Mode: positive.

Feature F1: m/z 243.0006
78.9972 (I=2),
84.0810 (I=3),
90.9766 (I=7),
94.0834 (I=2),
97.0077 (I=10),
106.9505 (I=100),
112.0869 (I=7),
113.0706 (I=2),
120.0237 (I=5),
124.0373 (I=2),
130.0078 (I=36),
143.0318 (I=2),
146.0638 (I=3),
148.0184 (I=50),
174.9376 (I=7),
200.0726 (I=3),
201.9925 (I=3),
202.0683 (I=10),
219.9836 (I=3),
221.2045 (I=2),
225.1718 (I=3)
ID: Not annotated. Retention time: 36 s.

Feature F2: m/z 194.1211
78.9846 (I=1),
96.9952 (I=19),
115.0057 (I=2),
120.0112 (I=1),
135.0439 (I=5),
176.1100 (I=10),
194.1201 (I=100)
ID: Unassigned. Retention time: 40 s.

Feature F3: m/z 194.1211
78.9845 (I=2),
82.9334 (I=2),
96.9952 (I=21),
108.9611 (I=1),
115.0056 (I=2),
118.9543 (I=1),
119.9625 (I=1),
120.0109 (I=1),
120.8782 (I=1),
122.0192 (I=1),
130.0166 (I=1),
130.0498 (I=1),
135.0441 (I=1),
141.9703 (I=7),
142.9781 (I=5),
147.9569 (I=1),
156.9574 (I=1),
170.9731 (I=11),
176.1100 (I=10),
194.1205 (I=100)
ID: No confident match or formula. Retention time: 46 s.

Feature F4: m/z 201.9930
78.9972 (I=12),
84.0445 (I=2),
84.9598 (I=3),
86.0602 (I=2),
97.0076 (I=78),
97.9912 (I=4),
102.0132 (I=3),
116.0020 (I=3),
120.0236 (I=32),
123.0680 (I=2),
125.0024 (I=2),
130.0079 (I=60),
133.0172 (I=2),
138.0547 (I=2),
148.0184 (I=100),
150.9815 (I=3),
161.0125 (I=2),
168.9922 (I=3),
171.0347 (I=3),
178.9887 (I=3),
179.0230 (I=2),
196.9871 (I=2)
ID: No confident match or formula. Retention time: 46 s.

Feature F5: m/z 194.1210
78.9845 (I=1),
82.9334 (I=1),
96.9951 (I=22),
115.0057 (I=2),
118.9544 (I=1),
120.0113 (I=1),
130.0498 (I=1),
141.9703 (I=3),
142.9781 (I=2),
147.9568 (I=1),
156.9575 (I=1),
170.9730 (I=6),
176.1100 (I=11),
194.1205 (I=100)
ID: Unassigned. Retention time: 51 s.

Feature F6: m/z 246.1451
83.0606 (I=7) = C4H7N2+,
84.0445 (I=14) = C4H6NO+,
84.0809 (I=25) = C5H10N+,
85.0285 (I=14) = C4H5O2+,
86.0965 (I=100) = C5H12N+,
102.0548 (I=7) = C4H8NO2+,
112.0504 (I=8) = C4H6N3O+,
112.0754 (I=8) = C6H10NO+,
118.0862 (I=6) = C5H12NO2+,
126.0548 (I=7) = C6H8NO2+,
128.0705 (I=6) = C6H10NO2+,
129.1019 (I=9) = C6H13N2O+,
133.0607 (I=43) = C4H9N2O3+,
143.1178 (I=13) = C7H15N2O+,
168.0650 (I=6) = C8H10NO3+ loss of C2H10N2O,
183.1127 (I=20) = C9H15N2O2+ loss of CH5NO2,
186.0764 (I=9) = C8H12NO4+ loss of C2H8N2,
200.0914 (I=6) = C9H14NO4+ loss of CH6N2,
201.1220 (I=7),
228.1041 (I=6),
228.1365 (I=20),
229.1183 (I=21) = C10H17N2O4+ loss of NH3
ID: Likely formula C10H19N3O4 ([M+H]+, ion C10H20N3O4+). Class: Carboxylic acids and derivatives. (p = 0.98). Retention time: 55 s.

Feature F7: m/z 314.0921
97.0285 (I=47) = C5H5O2+,
115.0387 (I=1),
129.1386 (I=2),
133.0496 (I=1),
136.0618 (I=100) = C5H6N5+,
142.0863 (I=5),
143.0161 (I=4) = C6H7O2S+,
146.1652 (I=5),
161.0266 (I=2),
164.0568 (I=5) = C6H6N5O+,
178.0724 (I=3) = C7H8N5O+,
179.0371 (I=3),
212.1756 (I=1),
213.1597 (I=1),
230.1864 (I=9),
248.0780 (I=1),
278.0700 (I=1),
296.0815 (I=6),
314.0924 (I=12) = C11H16N5O4S+ (precursor)
ID: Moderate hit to 5'-Deoxy-5'-(methylsulfinyl)adenosine, CS(=O)CC1OC(n2cnc3c(N)ncnc32)C(O)C1O; C11H15N5O4S as [M+H]+. The formula is firmer than the structure. Class: Nucleosides, nucleotides, and analogues > 5'-deoxyribonucleosides. Retention time: 56 s.

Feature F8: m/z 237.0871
146.0599 (I=100) = C9H8NO+ loss of C2H5NO3,
175.0867 (I=1),
191.0816 (I=3),
193.0968 (I=1),
218.9922 (I=2),
219.0766 (I=5) = C11H11N2O3+ loss of H2O,
219.1136 (I=1),
237.0874 (I=18) = C11H13N2O4+ (precursor)
ID: The ion is C11H13N2O4+. (p = 0.99). Retention time: 58 s.
Candidates for C11H12N2O4 [M+H]+, with the chance of each: 34% 3-(3-hydroxy-2-oxo-2,3-dihydro-1H-indol-3-yl)-alanine, NC(CC1(O)C(=O)Nc2ccccc21)C(=O)O | 6% O=C(O)C(Cc1c[nH]c2ccc(O)cc12)NO | 4% Formylkynurenine, NC(CC(=O)c1ccccc1NC=O)C(=O)O | 56% something else

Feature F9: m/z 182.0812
87.0441 (I=25) = C4H7O2+ loss of C5H5NO,
89.0597 (I=11) = C4H9O2+ loss of C5H3NO,
94.0651 (I=5) = C6H8N+ loss of C3H4O3,
103.0389 (I=66) = C4H7O3+ loss of C5H5N,
107.0702 (I=23),
119.0491 (I=11) = C8H7O+ loss of CH5NO2,
119.0702 (I=16),
122.0599 (I=8) = C7H8NO+ loss of C2H4O2,
123.0440 (I=17) = C7H7O2+ loss of C2H5NO,
132.0443 (I=13) = C8H6NO+ loss of CH6O2,
136.0757 (I=59) = C8H10NO+ loss of CH2O2,
140.0707 (I=8) = C7H10NO2+ loss of C2H2O,
147.0441 (I=10) = C9H7O2+ loss of H2O + NH3,
147.0649 (I=8),
150.0549 (I=100) = C8H8NO2+ loss of CH4O,
154.0498 (I=6) = C7H8NO3+ loss of C2H4,
164.0340 (I=6),
164.0704 (I=32) = C9H10NO2+ loss of H2O,
165.0546 (I=23) = C9H9O3+ loss of NH3,
165.0759 (I=7),
168.0654 (I=15) = C8H10NO3+ loss of CH2,
182.0805 (I=93) = C9H12NO3+ (precursor)
ID: Likely formula C9H11NO3 ([M+H]+, ion C9H12NO3+). (p = 0.83). Retention time: 62 s.

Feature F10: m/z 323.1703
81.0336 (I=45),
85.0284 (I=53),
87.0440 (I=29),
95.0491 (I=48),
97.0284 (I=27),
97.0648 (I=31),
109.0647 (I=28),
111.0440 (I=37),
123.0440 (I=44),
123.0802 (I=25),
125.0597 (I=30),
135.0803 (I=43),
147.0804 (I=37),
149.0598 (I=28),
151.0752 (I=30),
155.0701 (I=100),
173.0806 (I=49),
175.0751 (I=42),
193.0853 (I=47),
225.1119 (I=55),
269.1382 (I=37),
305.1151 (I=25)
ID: No confident match or formula. Retention time: 64 s.

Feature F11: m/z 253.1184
97.0647 (I=2) = C6H9O+,
109.0760 (I=2) = C6H9N2+,
110.0600 (I=2) = C6H8NO+,
111.0438 (I=1) = C6H7O2+,
120.0808 (I=10) = C8H10N+,
136.0757 (I=8) = C8H10NO+,
151.0752 (I=2) = C9H11O2+,
152.0703 (I=2) = C8H10NO2+,
159.0917 (I=10) = C10H11N2+ loss of C2H6O4,
162.0550 (I=2) = C9H8NO2+ loss of C3H9NO2,
177.1024 (I=3) = C10H13N2O+ loss of C2H4O3,
189.0564 (I=5),
190.0503 (I=2) = C10H8NO3+ loss of C2H9NO,
191.1179 (I=2) = C11H15N2O+ loss of CH2O3,
193.0972 (I=2) = C10H13N2O2+ loss of C2H4O2,
207.0782 (I=3),
207.1132 (I=7) = C11H15N2O2+ loss of CH2O2,
209.1277 (I=3) = C11H17N2O2+ loss of CO2,
217.0973 (I=1) = C12H13N2O2+ loss of 2 H2O,
235.0748 (I=3),
235.1079 (I=12) = C12H15N2O3+ loss of H2O,
253.1189 (I=100) = C12H17N2O4+ (precursor)
ID: Likely formula C12H16N2O4 ([M+H]+, ion C12H17N2O4+). (p = 0.77). Retention time: 65 s.

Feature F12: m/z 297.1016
81.0449 (I=4),
84.0809 (I=5) = C5H10N+,
122.0712 (I=100) = C6H8N3+,
123.0795 (I=4) = C8H11O+,
134.0600 (I=4),
148.0427 (I=4),
148.0758 (I=2),
150.0655 (I=5) = C7H8N3O+,
152.0706 (I=3),
163.0980 (I=3),
165.1022 (I=20) = C9H13N2O+,
188.1184 (I=9) = C11H14N3+,
205.1445 (I=8) = C11H17N4+ loss of CO3S,
233.0867 (I=4),
233.1381 (I=4),
235.1080 (I=2),
251.1004 (I=4),
251.1400 (I=3),
269.1066 (I=31) = C11H17N4O2S+ loss of CO,
279.0984 (I=9),
279.1309 (I=8),
297.1025 (I=82) = C12H17N4O3S+ (precursor)
ID: The ion is C12H17N4O3S+. (p = 0.98). Retention time: 65 s.

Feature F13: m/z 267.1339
87.0438 (I=1) = C4H7O2+,
122.0705 (I=1),
123.0794 (I=2),
137.0448 (I=2),
138.1018 (I=4),
150.0549 (I=15) = C8H8NO2+,
151.0748 (I=1) = C9H11O2+,
158.0813 (I=2) = C7H12NO3+,
179.0813 (I=2) = C9H11N2O2+ loss of C4H8O2,
205.1319 (I=1),
207.0758 (I=1) = C10H11N2O3+ loss of C3H8O,
207.1121 (I=1) = C11H15N2O2+ loss of C2H4O2,
208.0959 (I=1) = C11H14NO3+ loss of C2H5NO,
221.0938 (I=2),
221.1285 (I=4) = C12H17N2O2+ loss of CH2O2,
223.1430 (I=2),
231.0748 (I=1),
249.0028 (I=9),
249.0876 (I=5),
249.1239 (I=5) = C13H17N2O3+ loss of H2O,
250.1169 (I=1),
267.1331 (I=100) = C13H19N2O4+ (precursor)
ID: The ion is C13H19N2O4+. (p = 0.94). Retention time: 66 s.

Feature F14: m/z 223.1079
93.0695 (I=2) = C7H9+,
101.0594 (I=2) = C5H9O2+,
107.0851 (I=2) = C8H11+,
162.0540 (I=1) = C9H8NO2+ loss of C2H7NO,
162.0786 (I=3) = C9H10N2O+•,
163.0494 (I=2) = C8H7N2O2+ loss of C3H8O,
163.0857 (I=2) = C9H11N2O+ loss of C2H4O2,
163.1114 (I=5),
164.0699 (I=2) = C9H10NO2+ loss of C2H5NO,
167.0695 (I=2) = C9H11O3+ loss of C2H4N2,
177.0655 (I=2) = C9H9N2O2+ loss of C2H6O,
177.1025 (I=10) = C10H13N2O+ loss of CH2O2,
178.0850 (I=2),
179.0806 (I=2) = C9H11N2O2+ loss of C2H4O,
179.1171 (I=2) = C10H15N2O+ loss of CO2,
191.0816 (I=3) = C10H11N2O2+ loss of CH4O,
195.0766 (I=4) = C9H11N2O3+ loss of C2H4,
205.0610 (I=5),
205.0962 (I=14) = C11H13N2O2+ loss of H2O,
205.1217 (I=2),
206.0800 (I=2),
223.1072 (I=100) = C11H15N2O3+ (precursor)
ID: The ion is C11H15N2O3+. (p = 0.97). Retention time: 67 s.

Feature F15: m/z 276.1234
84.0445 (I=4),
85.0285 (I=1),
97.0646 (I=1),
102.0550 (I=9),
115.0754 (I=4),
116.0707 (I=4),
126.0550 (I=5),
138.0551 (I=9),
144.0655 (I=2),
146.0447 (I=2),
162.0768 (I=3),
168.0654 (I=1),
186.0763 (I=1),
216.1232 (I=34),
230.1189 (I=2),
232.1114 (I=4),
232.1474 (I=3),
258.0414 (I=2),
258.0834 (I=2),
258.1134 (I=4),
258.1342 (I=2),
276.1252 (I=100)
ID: Unassigned. Retention time: 69 s.

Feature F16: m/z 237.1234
107.0855 (I=1),
135.0804 (I=1),
136.0507 (I=2),
146.0600 (I=65) = C9H8NO+ loss of C3H9NO2,
164.0706 (I=4) = C9H10NO2+ loss of C3H7NO,
177.0658 (I=1),
177.1031 (I=3) = C10H13N2O+ loss of C2H4O2,
191.0821 (I=5) = C10H11N2O2+ loss of C2H6O,
191.1053 (I=2),
191.1201 (I=3),
192.0654 (I=1),
193.0723 (I=8),
193.0975 (I=2),
193.1331 (I=3) = C11H17N2O+ loss of CO2,
195.0766 (I=1),
209.0925 (I=2),
209.1276 (I=3) = C11H17N2O2+ loss of CO,
219.0392 (I=2),
219.0774 (I=8),
219.1132 (I=7) = C12H15N2O2+ loss of H2O,
220.0968 (I=1),
237.1241 (I=100) = C12H17N2O3+ (precursor)
ID: The ion is C12H17N2O3+. (p = 0.99). Retention time: 70 s.

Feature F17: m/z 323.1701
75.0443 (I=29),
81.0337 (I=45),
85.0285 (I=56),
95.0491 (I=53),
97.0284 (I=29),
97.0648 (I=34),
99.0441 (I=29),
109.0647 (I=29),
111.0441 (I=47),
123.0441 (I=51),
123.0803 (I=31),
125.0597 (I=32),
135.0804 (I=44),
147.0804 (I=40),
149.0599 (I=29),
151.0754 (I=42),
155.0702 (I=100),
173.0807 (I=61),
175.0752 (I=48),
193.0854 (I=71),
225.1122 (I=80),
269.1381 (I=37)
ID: Unknown. Retention time: 71 s.

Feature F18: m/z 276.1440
84.0445 (I=14) = C4H6NO+,
85.0285 (I=4) = C4H5O2+,
96.0443 (I=7) = C5H6NO+,
97.0647 (I=4) = C6H9O+,
98.0601 (I=8) = C5H8NO+,
102.0550 (I=27) = C4H8NO2+,
115.0754 (I=12) = C6H11O2+,
116.0705 (I=8) = C5H10NO2+,
126.0550 (I=29) = C6H8NO2+,
138.0549 (I=100) = C7H8NO2+,
144.0655 (I=22) = C6H10NO3+,
162.0762 (I=8) = C6H12NO4+,
168.0655 (I=22),
186.0764 (I=11) = C8H12NO4+ loss of C4H10O2,
216.1231 (I=89) = C10H18NO4+ loss of C2H4O2,
230.1174 (I=11),
232.0703 (I=5),
232.1108 (I=12),
232.1470 (I=10),
258.0861 (I=5),
258.1131 (I=9),
258.1338 (I=5) = C12H20NO5+ loss of H2O
ID: The ion is C12H22NO6+. Class: Organooxygen compounds. (p = 0.99). Retention time: 74 s.

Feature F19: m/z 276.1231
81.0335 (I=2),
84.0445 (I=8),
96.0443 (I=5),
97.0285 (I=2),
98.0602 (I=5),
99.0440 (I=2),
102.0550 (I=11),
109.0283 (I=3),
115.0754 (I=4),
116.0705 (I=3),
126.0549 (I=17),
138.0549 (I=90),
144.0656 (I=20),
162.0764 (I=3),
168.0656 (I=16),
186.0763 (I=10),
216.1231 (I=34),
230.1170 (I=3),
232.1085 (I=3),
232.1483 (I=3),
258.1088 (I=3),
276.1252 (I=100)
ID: No confident match or formula. Retention time: 75 s.

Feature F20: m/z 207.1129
81.0337 (I=15) = C5H5O+,
85.0283 (I=3) = C4H5O2+,
97.0645 (I=3) = C6H9O+,
105.0695 (I=2) = C8H9+,
109.0643 (I=2) = C7H9O+ loss of C4H6N2O,
125.0231 (I=2),
145.0760 (I=3) = C9H9N2+ loss of C2H6O2,
146.0600 (I=19) = C9H8NO+ loss of C2H7NO,
147.0797 (I=3) = C10H11O+ loss of CH4N2O,
147.1164 (I=2),
148.0754 (I=2) = C9H10NO+ loss of C2H5NO,
149.0959 (I=3) = C10H13O+ loss of CH2N2O,
161.0589 (I=3) = C10H9O2+ loss of CH6N2,
163.0493 (I=3) = C8H7N2O2+ loss of C3H8,
165.1264 (I=2),
176.0699 (I=2) = C10H10NO2+ loss of CH5N,
179.0814 (I=3) = C9H11N2O2+ loss of C2H4,
189.0302 (I=4),
189.0676 (I=4),
189.1034 (I=10),
189.1262 (I=3),
207.1124 (I=100) = C11H15N2O2+ (precursor)
ID: The ion is C11H15N2O2+. (p = 0.98). Retention time: 76 s.

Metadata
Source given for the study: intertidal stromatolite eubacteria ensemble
Mass spectrometer: Q Exactive
Site: S8
Method: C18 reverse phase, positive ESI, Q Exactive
Material: pool water (dissolved organic matter)
Setting: stromatolite barrage pool
Data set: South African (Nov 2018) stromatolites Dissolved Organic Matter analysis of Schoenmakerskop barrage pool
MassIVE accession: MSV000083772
